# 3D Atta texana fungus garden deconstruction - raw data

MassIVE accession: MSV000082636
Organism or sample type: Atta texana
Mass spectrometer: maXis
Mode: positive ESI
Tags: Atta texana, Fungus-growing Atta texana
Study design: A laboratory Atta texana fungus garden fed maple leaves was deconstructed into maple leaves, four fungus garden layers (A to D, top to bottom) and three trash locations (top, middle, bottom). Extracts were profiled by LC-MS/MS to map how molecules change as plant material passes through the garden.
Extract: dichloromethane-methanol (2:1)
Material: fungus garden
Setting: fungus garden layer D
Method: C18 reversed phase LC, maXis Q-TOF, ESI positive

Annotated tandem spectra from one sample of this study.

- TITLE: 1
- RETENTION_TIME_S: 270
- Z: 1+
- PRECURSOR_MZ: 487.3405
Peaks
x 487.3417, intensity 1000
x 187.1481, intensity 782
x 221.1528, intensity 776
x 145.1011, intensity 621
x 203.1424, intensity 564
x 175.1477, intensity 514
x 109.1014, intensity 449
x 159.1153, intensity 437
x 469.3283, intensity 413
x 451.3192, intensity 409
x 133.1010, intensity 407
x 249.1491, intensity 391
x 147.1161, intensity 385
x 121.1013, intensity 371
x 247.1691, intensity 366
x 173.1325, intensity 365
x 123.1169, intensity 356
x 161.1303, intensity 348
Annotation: Ion formula probably C30H47O5+.

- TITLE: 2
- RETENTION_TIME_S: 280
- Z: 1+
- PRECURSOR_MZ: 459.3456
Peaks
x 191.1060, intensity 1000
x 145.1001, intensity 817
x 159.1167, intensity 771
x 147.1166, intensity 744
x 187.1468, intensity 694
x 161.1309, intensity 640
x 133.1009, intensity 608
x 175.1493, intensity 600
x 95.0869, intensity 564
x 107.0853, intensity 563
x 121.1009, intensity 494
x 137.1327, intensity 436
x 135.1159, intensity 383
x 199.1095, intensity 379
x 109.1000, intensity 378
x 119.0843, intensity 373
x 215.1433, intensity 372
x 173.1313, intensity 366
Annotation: The ion is C29H47O4+.

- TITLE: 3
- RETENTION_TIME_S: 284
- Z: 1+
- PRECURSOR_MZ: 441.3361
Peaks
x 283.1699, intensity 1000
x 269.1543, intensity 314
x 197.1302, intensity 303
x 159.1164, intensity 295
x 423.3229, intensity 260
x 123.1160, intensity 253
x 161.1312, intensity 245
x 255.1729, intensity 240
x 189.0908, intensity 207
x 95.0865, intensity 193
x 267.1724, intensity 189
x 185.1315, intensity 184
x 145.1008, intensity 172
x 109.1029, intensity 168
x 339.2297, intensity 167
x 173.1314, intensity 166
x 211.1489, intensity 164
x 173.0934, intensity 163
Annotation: The ion is C29H45O3+.

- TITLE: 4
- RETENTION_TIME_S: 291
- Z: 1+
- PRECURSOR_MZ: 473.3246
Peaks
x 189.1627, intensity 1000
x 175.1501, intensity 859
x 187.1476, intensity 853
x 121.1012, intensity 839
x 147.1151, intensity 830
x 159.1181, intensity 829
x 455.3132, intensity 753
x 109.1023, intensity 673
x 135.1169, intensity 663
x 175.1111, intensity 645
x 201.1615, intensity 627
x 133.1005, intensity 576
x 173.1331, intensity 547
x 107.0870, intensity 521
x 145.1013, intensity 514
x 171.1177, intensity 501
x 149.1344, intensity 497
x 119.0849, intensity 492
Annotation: The ion is C29H45O5+.

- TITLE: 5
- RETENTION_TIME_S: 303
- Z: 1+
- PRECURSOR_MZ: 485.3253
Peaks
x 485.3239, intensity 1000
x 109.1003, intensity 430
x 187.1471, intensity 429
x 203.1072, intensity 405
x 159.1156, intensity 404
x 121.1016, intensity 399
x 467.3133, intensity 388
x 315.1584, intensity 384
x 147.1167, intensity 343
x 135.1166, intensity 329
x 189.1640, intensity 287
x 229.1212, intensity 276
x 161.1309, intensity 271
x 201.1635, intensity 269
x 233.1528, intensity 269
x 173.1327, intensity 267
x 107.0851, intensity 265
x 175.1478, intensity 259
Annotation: The ion is C30H45O5+.

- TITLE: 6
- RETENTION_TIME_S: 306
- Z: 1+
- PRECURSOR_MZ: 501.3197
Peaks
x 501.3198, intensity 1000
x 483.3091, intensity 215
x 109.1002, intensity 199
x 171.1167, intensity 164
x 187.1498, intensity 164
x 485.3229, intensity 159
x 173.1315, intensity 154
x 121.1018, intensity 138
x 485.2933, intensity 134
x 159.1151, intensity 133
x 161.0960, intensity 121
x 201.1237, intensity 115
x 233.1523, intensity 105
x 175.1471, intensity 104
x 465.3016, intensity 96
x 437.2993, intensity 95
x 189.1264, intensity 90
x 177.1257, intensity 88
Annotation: The ion is C30H45O6+.

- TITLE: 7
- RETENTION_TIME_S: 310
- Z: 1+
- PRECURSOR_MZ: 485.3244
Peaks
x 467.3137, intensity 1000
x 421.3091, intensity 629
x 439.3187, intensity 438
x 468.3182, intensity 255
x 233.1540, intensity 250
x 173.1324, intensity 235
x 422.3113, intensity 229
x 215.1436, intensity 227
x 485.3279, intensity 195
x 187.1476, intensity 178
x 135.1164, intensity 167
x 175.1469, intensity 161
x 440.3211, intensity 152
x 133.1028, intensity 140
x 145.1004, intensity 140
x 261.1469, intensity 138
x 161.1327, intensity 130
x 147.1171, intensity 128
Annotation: Likely formula C30H44O5 ([M+H]+, ion C30H45O5+). Class: Prenol lipids.
Structure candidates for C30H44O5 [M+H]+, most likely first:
  C=C(C)C1CCC2(C(=O)O)CCC3(C(=O)O)C(CCC4C5(C)CCC(=O)C(C)(C)C5CCC43C)C12, p=0.10
  CC1(C(=O)O)CC(O)C2(C)CCC3(C)C(=CC(=O)C4C5(C)CCC(=O)C(C)(C)C5CCC43C)C2C1, p=0.03
  Propapyriogenin A2, CC1(C)CC2C3=CC(O)C4C5(C)CCC(=O)C(C)(C)C5CCC4(C)C3(C)CCC2(C(=O)O)CC1=O, p=0.03
  not listed, p=0.84

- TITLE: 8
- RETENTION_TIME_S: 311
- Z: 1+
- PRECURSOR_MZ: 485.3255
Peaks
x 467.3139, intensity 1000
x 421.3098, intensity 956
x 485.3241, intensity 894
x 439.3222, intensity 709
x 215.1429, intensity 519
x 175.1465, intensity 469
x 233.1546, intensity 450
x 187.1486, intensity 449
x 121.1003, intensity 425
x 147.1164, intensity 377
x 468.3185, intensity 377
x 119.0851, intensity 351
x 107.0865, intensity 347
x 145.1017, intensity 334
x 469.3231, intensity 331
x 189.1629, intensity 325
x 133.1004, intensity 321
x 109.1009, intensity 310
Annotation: The ion is C30H45O5+.

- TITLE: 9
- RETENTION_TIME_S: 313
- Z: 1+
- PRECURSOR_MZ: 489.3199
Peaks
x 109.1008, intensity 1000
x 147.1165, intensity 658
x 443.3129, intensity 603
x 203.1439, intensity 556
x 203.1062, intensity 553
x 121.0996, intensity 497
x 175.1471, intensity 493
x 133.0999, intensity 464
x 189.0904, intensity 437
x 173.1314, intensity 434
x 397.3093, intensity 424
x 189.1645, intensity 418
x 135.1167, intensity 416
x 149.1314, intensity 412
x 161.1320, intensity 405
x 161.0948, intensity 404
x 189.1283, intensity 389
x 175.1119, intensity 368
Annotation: The ion is C29H45O6+. Another ion of the same compound would help confirm this.

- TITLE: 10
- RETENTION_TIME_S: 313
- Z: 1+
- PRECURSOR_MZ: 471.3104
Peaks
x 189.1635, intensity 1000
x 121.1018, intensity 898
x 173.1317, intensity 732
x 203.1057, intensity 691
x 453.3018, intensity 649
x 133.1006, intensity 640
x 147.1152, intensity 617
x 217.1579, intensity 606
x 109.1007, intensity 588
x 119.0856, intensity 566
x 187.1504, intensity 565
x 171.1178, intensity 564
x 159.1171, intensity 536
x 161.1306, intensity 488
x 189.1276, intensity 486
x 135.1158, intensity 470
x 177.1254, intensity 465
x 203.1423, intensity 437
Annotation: The ion is C29H43O5+.

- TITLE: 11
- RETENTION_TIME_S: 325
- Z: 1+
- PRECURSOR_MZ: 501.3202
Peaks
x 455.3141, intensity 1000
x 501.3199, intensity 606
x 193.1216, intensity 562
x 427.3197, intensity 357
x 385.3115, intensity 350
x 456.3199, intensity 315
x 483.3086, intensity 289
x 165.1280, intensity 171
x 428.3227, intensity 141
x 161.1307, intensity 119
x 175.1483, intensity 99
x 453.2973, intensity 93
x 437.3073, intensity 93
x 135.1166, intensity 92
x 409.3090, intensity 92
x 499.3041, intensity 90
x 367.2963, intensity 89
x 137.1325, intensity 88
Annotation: Likely formula C30H44O6 ([M+H]+, ion C30H45O6+).

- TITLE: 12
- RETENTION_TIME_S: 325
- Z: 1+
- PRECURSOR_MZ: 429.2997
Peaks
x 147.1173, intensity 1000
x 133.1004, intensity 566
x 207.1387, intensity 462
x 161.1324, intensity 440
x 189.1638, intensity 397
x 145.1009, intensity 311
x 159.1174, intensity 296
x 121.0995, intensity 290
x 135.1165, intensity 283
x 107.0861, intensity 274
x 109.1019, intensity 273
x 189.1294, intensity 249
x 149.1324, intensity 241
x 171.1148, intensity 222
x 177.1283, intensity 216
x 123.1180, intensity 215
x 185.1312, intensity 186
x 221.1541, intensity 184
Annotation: The ion is C27H41O4+.

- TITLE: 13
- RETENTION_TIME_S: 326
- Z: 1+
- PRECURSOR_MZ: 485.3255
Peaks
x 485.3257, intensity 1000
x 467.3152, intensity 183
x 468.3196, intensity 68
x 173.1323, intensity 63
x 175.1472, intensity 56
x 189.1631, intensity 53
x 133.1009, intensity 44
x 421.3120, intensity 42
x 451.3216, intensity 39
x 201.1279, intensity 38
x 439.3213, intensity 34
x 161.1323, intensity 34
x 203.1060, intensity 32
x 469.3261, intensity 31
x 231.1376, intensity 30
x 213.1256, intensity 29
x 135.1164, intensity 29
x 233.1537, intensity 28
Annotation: Likely formula C30H44O5 ([M+H]+, ion C30H45O5+).

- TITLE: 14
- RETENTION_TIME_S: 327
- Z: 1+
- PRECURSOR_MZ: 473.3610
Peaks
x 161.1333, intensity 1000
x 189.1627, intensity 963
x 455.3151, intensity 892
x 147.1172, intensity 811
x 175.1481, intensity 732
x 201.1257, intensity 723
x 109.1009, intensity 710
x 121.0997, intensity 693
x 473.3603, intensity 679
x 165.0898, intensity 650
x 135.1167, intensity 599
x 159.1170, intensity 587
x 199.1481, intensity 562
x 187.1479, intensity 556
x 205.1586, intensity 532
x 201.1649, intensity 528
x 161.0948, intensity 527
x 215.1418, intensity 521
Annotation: The ion is C30H49O4+.

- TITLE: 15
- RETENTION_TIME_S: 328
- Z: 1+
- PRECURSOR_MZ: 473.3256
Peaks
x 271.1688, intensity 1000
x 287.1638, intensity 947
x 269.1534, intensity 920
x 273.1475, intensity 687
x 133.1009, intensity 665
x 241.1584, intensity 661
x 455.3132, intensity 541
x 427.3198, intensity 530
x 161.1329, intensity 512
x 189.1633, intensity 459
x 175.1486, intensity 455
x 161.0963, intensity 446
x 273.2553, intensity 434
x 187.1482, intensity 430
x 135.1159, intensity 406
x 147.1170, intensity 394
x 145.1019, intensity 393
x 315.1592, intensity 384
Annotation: The ion is C29H45O5+.

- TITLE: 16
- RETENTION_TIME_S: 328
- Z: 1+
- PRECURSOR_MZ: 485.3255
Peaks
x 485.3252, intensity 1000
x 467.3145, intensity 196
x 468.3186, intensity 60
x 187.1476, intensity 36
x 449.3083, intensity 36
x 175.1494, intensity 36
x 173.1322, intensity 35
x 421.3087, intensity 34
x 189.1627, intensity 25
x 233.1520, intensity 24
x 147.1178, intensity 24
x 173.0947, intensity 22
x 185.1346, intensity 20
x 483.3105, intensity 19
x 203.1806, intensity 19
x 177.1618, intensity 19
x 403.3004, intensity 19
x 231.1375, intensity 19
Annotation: The ion is C30H45O5+.

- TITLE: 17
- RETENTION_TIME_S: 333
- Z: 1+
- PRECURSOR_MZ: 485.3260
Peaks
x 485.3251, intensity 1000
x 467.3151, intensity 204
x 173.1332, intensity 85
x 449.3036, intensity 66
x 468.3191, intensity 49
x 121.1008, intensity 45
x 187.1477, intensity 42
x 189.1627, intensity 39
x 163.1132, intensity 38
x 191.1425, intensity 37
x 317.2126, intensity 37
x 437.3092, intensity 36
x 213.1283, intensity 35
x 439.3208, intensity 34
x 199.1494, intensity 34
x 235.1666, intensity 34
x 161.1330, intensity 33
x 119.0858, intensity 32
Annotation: Likely formula C30H44O5 ([M+H]+, ion C30H45O5+).

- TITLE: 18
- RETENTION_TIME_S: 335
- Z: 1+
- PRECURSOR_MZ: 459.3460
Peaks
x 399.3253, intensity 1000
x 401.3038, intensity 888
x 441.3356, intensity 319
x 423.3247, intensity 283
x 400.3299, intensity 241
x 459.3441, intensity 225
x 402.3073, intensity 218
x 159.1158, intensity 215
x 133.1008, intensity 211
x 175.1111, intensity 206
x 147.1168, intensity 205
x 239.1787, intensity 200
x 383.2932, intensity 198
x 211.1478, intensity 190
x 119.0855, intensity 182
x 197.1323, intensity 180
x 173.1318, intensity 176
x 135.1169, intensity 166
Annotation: The ion is C29H47O4+. Class: Steroids and steroid derivatives.

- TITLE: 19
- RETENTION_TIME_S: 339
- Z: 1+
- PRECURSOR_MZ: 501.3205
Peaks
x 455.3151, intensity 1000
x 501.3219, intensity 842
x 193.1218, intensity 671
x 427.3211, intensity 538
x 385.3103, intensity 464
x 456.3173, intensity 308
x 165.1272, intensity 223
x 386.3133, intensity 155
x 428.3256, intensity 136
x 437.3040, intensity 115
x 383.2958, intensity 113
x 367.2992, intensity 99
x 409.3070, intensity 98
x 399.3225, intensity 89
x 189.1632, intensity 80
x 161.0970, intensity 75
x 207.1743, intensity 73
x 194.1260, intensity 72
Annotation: Likely formula C30H44O6 ([M+H]+, ion C30H45O6+).

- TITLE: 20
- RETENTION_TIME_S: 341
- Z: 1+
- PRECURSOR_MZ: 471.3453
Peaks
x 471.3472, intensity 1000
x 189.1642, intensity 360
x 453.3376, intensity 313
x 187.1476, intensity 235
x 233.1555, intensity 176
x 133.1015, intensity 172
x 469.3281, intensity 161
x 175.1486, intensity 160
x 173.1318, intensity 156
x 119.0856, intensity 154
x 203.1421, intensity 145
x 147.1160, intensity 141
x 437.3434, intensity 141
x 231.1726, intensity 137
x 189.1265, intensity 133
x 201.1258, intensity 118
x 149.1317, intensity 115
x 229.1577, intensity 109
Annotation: The ion is C30H47O4+.

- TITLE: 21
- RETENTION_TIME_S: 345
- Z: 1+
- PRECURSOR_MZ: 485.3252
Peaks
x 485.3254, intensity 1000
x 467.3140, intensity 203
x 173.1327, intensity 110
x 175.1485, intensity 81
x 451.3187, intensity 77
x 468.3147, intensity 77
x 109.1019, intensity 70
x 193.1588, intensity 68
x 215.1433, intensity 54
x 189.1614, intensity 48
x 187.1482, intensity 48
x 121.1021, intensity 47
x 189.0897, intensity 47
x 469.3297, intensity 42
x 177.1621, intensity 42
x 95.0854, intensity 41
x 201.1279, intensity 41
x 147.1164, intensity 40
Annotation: Likely formula C30H44O5 ([M+H]+, ion C30H45O5+).

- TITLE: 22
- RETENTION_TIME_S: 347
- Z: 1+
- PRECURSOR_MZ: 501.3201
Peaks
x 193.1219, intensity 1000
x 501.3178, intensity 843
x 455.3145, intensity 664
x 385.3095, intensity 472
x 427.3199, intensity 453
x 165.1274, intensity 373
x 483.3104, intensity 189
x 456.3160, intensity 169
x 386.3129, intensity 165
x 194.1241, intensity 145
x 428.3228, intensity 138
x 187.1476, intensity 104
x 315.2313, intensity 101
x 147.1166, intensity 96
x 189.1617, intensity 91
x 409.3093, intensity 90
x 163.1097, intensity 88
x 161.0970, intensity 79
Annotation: Likely formula C30H44O6 ([M+H]+, ion C30H45O6+).

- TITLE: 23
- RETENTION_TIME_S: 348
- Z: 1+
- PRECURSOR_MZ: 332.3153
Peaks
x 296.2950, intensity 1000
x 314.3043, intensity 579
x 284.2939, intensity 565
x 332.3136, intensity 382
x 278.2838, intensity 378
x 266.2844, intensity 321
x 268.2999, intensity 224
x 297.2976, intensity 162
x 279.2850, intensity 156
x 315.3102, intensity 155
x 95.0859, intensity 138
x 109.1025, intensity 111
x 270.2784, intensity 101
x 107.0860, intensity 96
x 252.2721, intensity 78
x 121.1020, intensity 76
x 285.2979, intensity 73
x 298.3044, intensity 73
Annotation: Likely formula C19H41NO3 ([M+H]+, ion C19H42NO3+).

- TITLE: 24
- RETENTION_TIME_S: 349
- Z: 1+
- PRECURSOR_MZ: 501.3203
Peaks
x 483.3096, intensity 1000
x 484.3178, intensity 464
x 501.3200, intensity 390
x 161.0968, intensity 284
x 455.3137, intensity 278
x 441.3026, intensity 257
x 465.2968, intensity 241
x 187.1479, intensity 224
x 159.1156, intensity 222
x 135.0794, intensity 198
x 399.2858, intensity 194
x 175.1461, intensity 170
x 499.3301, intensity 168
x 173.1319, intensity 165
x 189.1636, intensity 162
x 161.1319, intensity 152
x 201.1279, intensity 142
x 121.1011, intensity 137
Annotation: The ion is C30H45O6+.

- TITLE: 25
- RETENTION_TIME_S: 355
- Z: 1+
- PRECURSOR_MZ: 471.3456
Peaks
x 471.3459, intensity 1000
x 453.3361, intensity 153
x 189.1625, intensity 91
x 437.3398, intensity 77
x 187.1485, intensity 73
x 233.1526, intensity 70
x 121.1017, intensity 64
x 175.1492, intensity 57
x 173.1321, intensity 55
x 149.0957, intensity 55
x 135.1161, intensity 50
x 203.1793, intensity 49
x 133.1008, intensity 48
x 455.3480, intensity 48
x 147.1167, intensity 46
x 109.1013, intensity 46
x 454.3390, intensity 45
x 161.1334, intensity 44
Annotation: The ion is C30H47O4+.

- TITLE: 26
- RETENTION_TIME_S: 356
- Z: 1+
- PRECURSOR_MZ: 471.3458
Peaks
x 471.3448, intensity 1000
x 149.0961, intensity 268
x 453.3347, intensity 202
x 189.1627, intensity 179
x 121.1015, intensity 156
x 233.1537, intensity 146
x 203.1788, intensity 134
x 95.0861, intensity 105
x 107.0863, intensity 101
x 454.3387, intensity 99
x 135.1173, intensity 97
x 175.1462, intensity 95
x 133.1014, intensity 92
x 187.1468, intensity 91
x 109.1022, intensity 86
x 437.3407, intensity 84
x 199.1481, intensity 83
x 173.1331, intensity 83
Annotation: Likely formula C30H46O4 ([M+H]+, ion C30H47O4+).
Structure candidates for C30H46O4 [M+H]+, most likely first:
  enoxolone, CC1(C(=O)O)CCC2(C)CCC3(C)C(=CC(=O)C4C5(C)CCC(O)C(C)(C)C5CCC43C)C2C1, p=0.15
  C=C(C)C1CCC2(C(=O)O)CCC3(C)C(CCC4C5(C)CCC(=O)C(C)(C)C5C(O)CC43C)C12, p=0.14
  11-Keto-beta-boswellic acid, CC1CCC2(C)CCC3(C)C(=CC(=O)C4C5(C)CCC(O)C(C)(C(=O)O)C5CCC43C)C2C1C, p=0.06
  not listed, p=0.65

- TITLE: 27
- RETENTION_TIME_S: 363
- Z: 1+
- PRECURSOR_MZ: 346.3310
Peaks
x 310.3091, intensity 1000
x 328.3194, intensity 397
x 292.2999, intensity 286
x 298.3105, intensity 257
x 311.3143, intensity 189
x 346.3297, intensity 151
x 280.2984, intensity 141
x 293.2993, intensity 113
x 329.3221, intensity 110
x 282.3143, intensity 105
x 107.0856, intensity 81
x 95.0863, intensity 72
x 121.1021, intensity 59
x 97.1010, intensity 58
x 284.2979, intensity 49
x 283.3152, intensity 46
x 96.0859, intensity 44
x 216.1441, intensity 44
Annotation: Likely formula C20H43NO3 ([M+H]+, ion C20H44NO3+).

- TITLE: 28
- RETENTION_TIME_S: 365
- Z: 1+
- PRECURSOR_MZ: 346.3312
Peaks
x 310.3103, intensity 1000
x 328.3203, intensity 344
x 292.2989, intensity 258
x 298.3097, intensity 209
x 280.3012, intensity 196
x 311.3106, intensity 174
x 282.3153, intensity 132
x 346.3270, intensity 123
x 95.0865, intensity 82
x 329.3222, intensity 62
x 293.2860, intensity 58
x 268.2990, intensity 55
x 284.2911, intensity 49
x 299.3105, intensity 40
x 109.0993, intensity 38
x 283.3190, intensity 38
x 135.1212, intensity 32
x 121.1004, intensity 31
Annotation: Likely formula C20H43NO3 ([M+H]+, ion C20H44NO3+).

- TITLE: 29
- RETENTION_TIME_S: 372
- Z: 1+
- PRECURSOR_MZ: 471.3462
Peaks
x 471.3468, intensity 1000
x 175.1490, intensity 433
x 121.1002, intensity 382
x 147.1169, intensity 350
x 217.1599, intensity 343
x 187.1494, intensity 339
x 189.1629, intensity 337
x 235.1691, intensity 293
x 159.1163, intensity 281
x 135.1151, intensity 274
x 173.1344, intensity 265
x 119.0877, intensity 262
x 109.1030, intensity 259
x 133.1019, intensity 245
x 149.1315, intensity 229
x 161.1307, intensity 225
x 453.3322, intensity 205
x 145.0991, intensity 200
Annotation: The ion is C30H47O4+.
Structure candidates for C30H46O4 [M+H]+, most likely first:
  enoxolone, CC1(C(=O)O)CCC2(C)CCC3(C)C(=CC(=O)C4C5(C)CCC(O)C(C)(C)C5CCC43C)C2C1, p=0.24
  not listed, p=0.76
